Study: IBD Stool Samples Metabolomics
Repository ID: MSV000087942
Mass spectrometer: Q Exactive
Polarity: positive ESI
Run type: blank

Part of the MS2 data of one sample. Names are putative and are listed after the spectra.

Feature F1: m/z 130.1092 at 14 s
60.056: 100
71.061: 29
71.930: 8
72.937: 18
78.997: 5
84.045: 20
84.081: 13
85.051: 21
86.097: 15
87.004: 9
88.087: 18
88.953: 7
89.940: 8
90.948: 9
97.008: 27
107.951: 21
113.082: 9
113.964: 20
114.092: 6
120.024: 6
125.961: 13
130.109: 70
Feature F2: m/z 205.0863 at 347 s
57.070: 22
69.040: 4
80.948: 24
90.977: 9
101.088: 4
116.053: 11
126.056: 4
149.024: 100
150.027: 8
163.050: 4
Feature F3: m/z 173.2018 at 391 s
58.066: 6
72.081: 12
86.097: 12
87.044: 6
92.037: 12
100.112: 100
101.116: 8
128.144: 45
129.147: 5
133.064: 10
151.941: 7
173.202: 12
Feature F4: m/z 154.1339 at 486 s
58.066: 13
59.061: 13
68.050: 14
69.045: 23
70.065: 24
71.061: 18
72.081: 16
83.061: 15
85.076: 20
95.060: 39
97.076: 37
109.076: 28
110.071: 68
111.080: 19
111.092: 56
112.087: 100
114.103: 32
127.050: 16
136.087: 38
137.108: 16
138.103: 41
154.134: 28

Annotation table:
F1 (130.1092): C4H12N5+; most likely C4H11N5 as [M+H]+. No structure assigned. Class: Organonitrogen compounds.
Peaks:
  m/z 130.109 C4H12N5+ precursor
  m/z 113.082 C4H9N4+ (NH3 lost)
  m/z 88.087 C3H10N3+ (CH2N2 lost)
  m/z 71.061 C3H7N2+ (CH5N3 lost)
F2 (205.0863): Ion formula C12H13O3+; adduct and structure open.
Peaks:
  m/z 149.024 C8H5O3+ (C4H8 lost)
  m/z 57.070 C4H9+ (C8H4O3 lost)
Structure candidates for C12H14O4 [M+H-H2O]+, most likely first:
  25% Diethyl phthalate, CCOC(=O)c1ccccc1C(=O)OCC
  9% Monobutyl phthalate, CCCCOC(=O)c1ccccc1C(=O)O
  66% none of these
F3 (173.2018): C10H25N2+; most likely C10H24N2 as [M+H]+. No structure assigned. Class: Organonitrogen compounds.
Peaks:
  m/z 173.202 C10H25N2+ precursor
  m/z 128.144 C8H18N+ (C2H7N lost)
  m/z 100.112 C6H14N+ (C4H11N lost)
  m/z 86.097 C5H12N+ (C5H13N lost)
  m/z 72.081 C4H10N+ (C6H15N lost)
  m/z 58.066 C3H8N+ (C7H17N lost)
Structure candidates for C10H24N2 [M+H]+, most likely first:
  14% 1-N,1-N,3-N-triethylbutane-1,3-diamine, CCNC(C)CCN(CC)CC
  86% none of these
F4 (154.1339): Ion formula C8H16N3+; adduct and structure open.
Peaks:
  m/z 154.134 C8H16N3+ precursor
  m/z 138.103 C7H12N3+ (CH4 lost)
  m/z 137.108 C8H13N2+ (NH3 lost)
  m/z 114.103 C5H12N3+ (C3H4 lost)
  m/z 112.087 C5H10N3+ (C3H6 lost)
  m/z 111.092 C6H11N2+ (C2H5N lost)
  m/z 110.071 C5H8N3+ (C3H8 lost)
  m/z 109.076 C6H9N2+ (C2H7N lost)
  m/z 97.076 C5H9N2+ (C3H7N lost)
  m/z 95.060 C5H7N2+ (C3H9N lost)
  m/z 85.076 C4H9N2+ (C4H7N lost)
  m/z 83.061 C4H7N2+ (C4H9N lost)
  m/z 72.081 C4H10N+ (C4H6N2 lost)
  m/z 71.061 C3H7N2+ (C5H9N lost)
  m/z 70.065 C4H8N+ (C4H8N2 lost)
  m/z 69.045 C3H5N2+ (C5H11N lost)
  m/z 68.050 C4H6N+ (C4H10N2 lost)
  m/z 59.061 C2H7N2+ (C6H9N lost)
  m/z 58.066 C3H8N+ (C5H8N2 lost)
